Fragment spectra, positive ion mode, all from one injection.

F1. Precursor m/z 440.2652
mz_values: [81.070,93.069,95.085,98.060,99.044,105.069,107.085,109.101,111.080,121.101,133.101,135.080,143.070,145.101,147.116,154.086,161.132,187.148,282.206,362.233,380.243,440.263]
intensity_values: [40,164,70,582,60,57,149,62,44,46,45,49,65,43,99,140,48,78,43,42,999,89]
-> Composition C23H38NO7+; not identified further. Confidence 1.00. tR 7.5 min.
Peaks:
m/z 440.263 C23H38NO7+ precursor
m/z 380.243 C21H34NO5+ (loss of C2H4O2)
m/z 362.233 C21H32NO4+ (loss of C2H6O3)
m/z 282.206 C16H28NO3+
m/z 187.148 C14H19+
m/z 161.132 C12H17+
m/z 154.086 C8H12NO2+
m/z 147.116 C11H15+
m/z 145.101 C11H13+
m/z 143.070 C7H11O3+
m/z 135.080 C9H11O+
m/z 133.101 C10H13+
m/z 121.101 C9H13+
m/z 111.080 C7H11O+
m/z 109.101 C8H13+
m/z 107.085 C8H11+
m/z 105.069 C8H9+
m/z 99.044 C5H7O2+
m/z 98.060 C5H8NO+
m/z 95.085 C7H11+
m/z 93.069 C7H9+
m/z 81.070 C6H9+

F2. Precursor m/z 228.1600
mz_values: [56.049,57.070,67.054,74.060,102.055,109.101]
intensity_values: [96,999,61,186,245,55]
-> Ion C12H22NO3+, likely [M+H]+ of C12H21NO3; structure open. Class: Carboxylic acids and derivatives. Confidence 0.99. tR 7.5 min.
Chance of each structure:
C8-homoserine lactone, CCCCCCCC(=O)NC1CCOC1=O as [M+H]+: 0.30
N-(octanoyl)-homoserine, CCCCCCCC(=O)NC(CCO)C(=O)O as [M+H-H2O]+: 0.04
other: 0.66
Peaks:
m/z 109.101 C8H13+
m/z 102.055 C4H8NO2+
m/z 74.060 C3H8NO+
m/z 67.054 C5H7+
m/z 57.070 C4H9+
m/z 56.049 C3H6N+

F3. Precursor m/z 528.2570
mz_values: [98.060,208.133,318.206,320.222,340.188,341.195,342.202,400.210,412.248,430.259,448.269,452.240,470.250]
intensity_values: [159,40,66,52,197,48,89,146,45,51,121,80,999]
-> Ion C27H39NNaO8+, likely [M+Na]+ of C27H39NO8; structure open. Confidence 0.98. tR 7.5 min.
Peaks:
m/z 470.250 C25H37NNaO6+ (loss of C2H2O2)
m/z 452.240 C25H35NNaO5+ (loss of C2H4O3)
m/z 448.269 C25H38NO6+ (loss of C2HNaO2)
m/z 430.259 C25H36NO5+ (loss of C2H3NaO3)
m/z 412.248 C25H34NO4+
m/z 400.210 C21H31NNaO5+
m/z 342.202 C19H29NNaO3+
m/z 341.195 C18H29O6+
m/z 340.188 C19H27NNaO3+
m/z 320.222 C19H30NO3+
m/z 318.206 C19H28NO3+
m/z 208.133 C12H18NO2+
m/z 98.060 C5H8NO+

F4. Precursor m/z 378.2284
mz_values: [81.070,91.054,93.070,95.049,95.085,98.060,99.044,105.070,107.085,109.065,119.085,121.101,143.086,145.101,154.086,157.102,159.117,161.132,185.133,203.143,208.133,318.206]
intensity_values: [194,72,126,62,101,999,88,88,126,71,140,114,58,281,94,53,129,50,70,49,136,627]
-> Composition C21H32NO5+; not identified further. Confidence 0.99. tR 7.5 min.
Peaks:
m/z 318.206 C19H28NO3+ (loss of C2H4O2)
m/z 208.133 C12H18NO2+
m/z 203.143 C14H19O+
m/z 185.133 C14H17+
m/z 161.132 C12H17+
m/z 159.117 C12H15+
m/z 157.102 C12H13+
m/z 154.086 C8H12NO2+
m/z 145.101 C11H13+
m/z 143.086 C11H11+
m/z 121.101 C9H13+
m/z 119.085 C9H11+
m/z 109.065 C7H9O+
m/z 107.085 C8H11+
m/z 105.070 C8H9+
m/z 99.044 C5H7O2+
m/z 98.060 C5H8NO+
m/z 95.085 C7H11+
m/z 95.049 C6H7O+
m/z 93.070 C7H9+
m/z 91.054 C7H7+
m/z 81.070 C6H9+

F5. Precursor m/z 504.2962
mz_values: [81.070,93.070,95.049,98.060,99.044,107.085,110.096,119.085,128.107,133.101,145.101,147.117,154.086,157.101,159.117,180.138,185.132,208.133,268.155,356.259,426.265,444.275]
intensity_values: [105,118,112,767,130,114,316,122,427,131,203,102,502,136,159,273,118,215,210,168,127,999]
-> Ion C28H42NO7+, likely [M+H]+ of C28H41NO7; structure open. Confidence 0.75. tR 7.5 min.
Chance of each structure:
CC(=O)OC(C)C=CC(=O)NC1CC(C)C(CC=C(C)C=CC2OC3(CC3)CC3(CO3)C2O)OC1C as [M+H]+: 0.18
Spliceostatin B, C=C1CC(C=CC(C)=CCC2OC(C)C(NC(=O)C=CC(C)OC(C)=O)CC2C)OC(CC(=O)O)C1 as [M+H]+: 0.09
COC1(C)CC2(CO2)C(O)C(C=CC(C)=CCC2OC(C)C(NC(=O)C=CC(C)OC(C)=O)CC2C)O1 as [M+H-H2O]+: 0.03
other: 0.70
Peaks:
m/z 444.275 C26H38NO5+ (loss of C2H4O2)
m/z 426.265 C26H36NO4+ (loss of C2H6O3)
m/z 356.259 C23H34NO2+
m/z 268.155 C14H22NO4+
m/z 208.133 C12H18NO2+
m/z 185.132 C14H17+
m/z 180.138 C11H18NO+
m/z 159.117 C12H15+
m/z 157.101 C12H13+
m/z 154.086 C8H12NO2+
m/z 147.117 C11H15+
m/z 145.101 C11H13+
m/z 133.101 C10H13+
m/z 128.107 C7H14NO+
m/z 119.085 C9H11+
m/z 110.096 C7H12N+
m/z 107.085 C8H11+
m/z 99.044 C5H7O2+
m/z 98.060 C5H8NO+
m/z 95.049 C6H7O+
m/z 93.070 C7H9+
m/z 81.070 C6H9+

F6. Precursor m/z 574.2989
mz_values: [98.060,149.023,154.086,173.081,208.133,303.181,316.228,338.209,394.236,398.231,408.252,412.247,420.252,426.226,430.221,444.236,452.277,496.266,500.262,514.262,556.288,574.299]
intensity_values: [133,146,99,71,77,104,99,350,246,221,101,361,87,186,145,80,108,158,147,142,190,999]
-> Ion C29H45NNaO9+, likely [M+Na]+ of C29H45NO9; structure open. Confidence 0.99. tR 7.6 min.
Peaks:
m/z 574.299 C29H45NNaO9+ precursor
m/z 556.288 C29H43NNaO8+ (loss of H2O)
m/z 496.266 C27H39NNaO6+ (loss of C2H6O3)
m/z 452.277 C26H39NNaO4+
m/z 426.226 C23H33NNaO5+
m/z 412.247 C23H35NNaO4+
m/z 394.236 C23H33NNaO3+
m/z 338.209 C20H29NNaO2+
m/z 316.228 C20H30NO2+
m/z 303.181 C15H27O6+
m/z 208.133 C12H18NO2+
m/z 173.081 C8H13O4+
m/z 154.086 C8H12NO2+
m/z 149.023 C8H5O3+
m/z 98.060 C5H8NO+

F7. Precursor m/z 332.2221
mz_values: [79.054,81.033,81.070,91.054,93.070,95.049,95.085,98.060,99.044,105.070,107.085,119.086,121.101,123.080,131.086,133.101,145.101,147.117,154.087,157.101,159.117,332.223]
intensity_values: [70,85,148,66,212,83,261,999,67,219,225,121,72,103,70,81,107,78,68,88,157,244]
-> Composition C20H30NO3+; not identified further. Confidence 1.00. tR 7.7 min.
Peaks:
m/z 332.223 C20H30NO3+ precursor
m/z 159.117 C12H15+
m/z 157.101 C12H13+
m/z 154.087 C8H12NO2+
m/z 147.117 C11H15+
m/z 145.101 C11H13+
m/z 133.101 C10H13+
m/z 131.086 C10H11+
m/z 123.080 C8H11O+
m/z 121.101 C9H13+
m/z 119.086 C9H11+
m/z 107.085 C8H11+
m/z 105.070 C8H9+
m/z 99.044 C5H7O2+
m/z 98.060 C5H8NO+
m/z 95.085 C7H11+
m/z 95.049 C6H7O+
m/z 93.070 C7H9+
m/z 91.054 C7H7+
m/z 81.070 C6H9+
m/z 81.033 C5H5O+
m/z 79.054 C6H7+

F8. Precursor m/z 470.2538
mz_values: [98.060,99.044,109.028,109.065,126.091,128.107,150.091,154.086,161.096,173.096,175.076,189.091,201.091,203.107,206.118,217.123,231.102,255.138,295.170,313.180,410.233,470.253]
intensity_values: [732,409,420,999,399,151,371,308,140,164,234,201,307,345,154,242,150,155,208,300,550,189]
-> Composition C27H36NO6+; not identified further. Confidence 0.99. tR 7.7 min.
Peaks:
m/z 470.253 C27H36NO6+ precursor
m/z 410.233 C25H32NO4+ (loss of C2H4O2)
m/z 313.180 C20H25O3+
m/z 295.170 C20H23O2+
m/z 255.138 C17H19O2+
m/z 231.102 C14H15O3+
m/z 217.123 C14H17O2+
m/z 206.118 C12H16NO2+
m/z 203.107 C13H15O2+
m/z 201.091 C13H13O2+
m/z 189.091 C12H13O2+
m/z 175.076 C11H11O2+
m/z 173.096 C12H13O+
m/z 161.096 C11H13O+
m/z 154.086 C8H12NO2+
m/z 150.091 C9H12NO+
m/z 128.107 C7H14NO+
m/z 126.091 C7H12NO+
m/z 109.065 C7H9O+
m/z 109.028 C6H5O2+
m/z 99.044 C5H7O2+
m/z 98.060 C5H8NO+

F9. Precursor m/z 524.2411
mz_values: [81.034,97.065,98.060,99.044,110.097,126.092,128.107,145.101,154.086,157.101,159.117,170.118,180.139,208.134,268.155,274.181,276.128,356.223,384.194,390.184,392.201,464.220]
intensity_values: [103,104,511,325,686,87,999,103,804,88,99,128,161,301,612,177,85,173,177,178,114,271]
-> Composition C27H39ClNO7+; not identified further. Confidence 0.97. tR 7.7 min.
Peaks:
m/z 464.220 C25H35ClNO5+ (loss of C2H4O2)
m/z 390.184 C22H29ClNO3+
m/z 384.194 C20H31ClNO4+
m/z 356.223 C22H30NO3+
m/z 274.181 C17H24NO2+
m/z 268.155 C14H22NO4+
m/z 208.134 C12H18NO2+
m/z 180.139 C11H18NO+
m/z 170.118 C9H16NO2+
m/z 159.117 C12H15+
m/z 157.101 C12H13+
m/z 154.086 C8H12NO2+
m/z 145.101 C11H13+
m/z 128.107 C7H14NO+
m/z 126.092 C7H12NO+
m/z 110.097 C7H12N+
m/z 99.044 C5H7O2+
m/z 98.060 C5H8NO+
m/z 97.065 C6H9O+
m/z 81.034 C5H5O+

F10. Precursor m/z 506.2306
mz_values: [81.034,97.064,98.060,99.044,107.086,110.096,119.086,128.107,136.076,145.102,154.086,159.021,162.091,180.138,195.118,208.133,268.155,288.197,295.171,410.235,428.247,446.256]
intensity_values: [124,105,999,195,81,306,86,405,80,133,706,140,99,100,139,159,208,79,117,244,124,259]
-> Composition C27H37ClNO6+; not identified further. This ion alone may not settle the call. Confidence 0.93. tR 7.7 min.
Peaks:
m/z 295.171 C17H26ClNO+•
m/z 268.155 C14H22NO4+
m/z 208.133 C12H18NO2+
m/z 195.118 C15H15+
m/z 180.138 C11H18NO+
m/z 162.091 C10H12NO+
m/z 159.021 C7H8ClO2+
m/z 154.086 C8H12NO2+
m/z 145.102 C11H13+
m/z 136.076 C8H10NO+
m/z 128.107 C7H14NO+
m/z 119.086 C9H11+
m/z 110.096 C7H12N+
m/z 107.086 C8H11+
m/z 99.044 C5H7O2+
m/z 98.060 C5H8NO+
m/z 97.064 C6H9O+
m/z 81.034 C5H5O+

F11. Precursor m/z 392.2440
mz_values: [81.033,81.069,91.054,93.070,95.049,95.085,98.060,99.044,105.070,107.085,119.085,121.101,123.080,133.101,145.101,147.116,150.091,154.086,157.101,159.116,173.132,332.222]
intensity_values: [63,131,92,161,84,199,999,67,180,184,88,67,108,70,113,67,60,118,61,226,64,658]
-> Composition C22H34NO5+; not identified further. Confidence 1.00. tR 7.7 min.
Peaks:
m/z 332.222 C20H30NO3+ (loss of C2H4O2)
m/z 173.132 C13H17+
m/z 159.116 C12H15+
m/z 157.101 C12H13+
m/z 154.086 C8H12NO2+
m/z 150.091 C9H12NO+
m/z 147.116 C11H15+
m/z 145.101 C11H13+
m/z 133.101 C10H13+
m/z 123.080 C8H11O+
m/z 121.101 C9H13+
m/z 119.085 C9H11+
m/z 107.085 C8H11+
m/z 105.070 C8H9+
m/z 99.044 C5H7O2+
m/z 98.060 C5H8NO+
m/z 95.085 C7H11+
m/z 95.049 C6H7O+
m/z 93.070 C7H9+
m/z 91.054 C7H7+
m/z 81.069 C6H9+
m/z 81.033 C5H5O+

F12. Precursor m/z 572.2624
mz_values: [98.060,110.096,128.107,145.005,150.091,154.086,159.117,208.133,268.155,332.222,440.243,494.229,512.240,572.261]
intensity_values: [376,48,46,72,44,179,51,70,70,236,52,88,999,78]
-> Ion C28H43ClNO9+, likely [M+H]+ of C28H42ClNO9; structure open. Confidence 0.93. tR 7.7 min.
Chance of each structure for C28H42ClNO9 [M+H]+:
Thailanstatin B, CC(=O)OC(C)C=CC(=O)NC1CC(C)C(CC=C(C)C=CC2OC(CC(=O)O)CC(O)(CCl)C2O)OC1C: 0.56
other: 0.44
Peaks:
m/z 572.261 C28H43ClNO9+ precursor
m/z 512.240 C26H39ClNO7+ (loss of C2H4O2)
m/z 494.229 C26H37ClNO6+ (loss of C2H6O3)
m/z 440.243 C26H34NO5+
m/z 332.222 C20H30NO3+
m/z 268.155 C14H22NO4+
m/z 208.133 C12H18NO2+
m/z 159.117 C12H15+
m/z 154.086 C8H12NO2+
m/z 150.091 C9H12NO+
m/z 145.005 C6H6ClO2+
m/z 128.107 C7H14NO+
m/z 110.096 C7H12N+
m/z 98.060 C5H8NO+

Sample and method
Organism or sample type: Burkholderia
MS platform: Orbitrap ID-X
Sample: medium: M9; method: Orbitrap ID-X LC-MS/MS; extract: butanol
Dataset: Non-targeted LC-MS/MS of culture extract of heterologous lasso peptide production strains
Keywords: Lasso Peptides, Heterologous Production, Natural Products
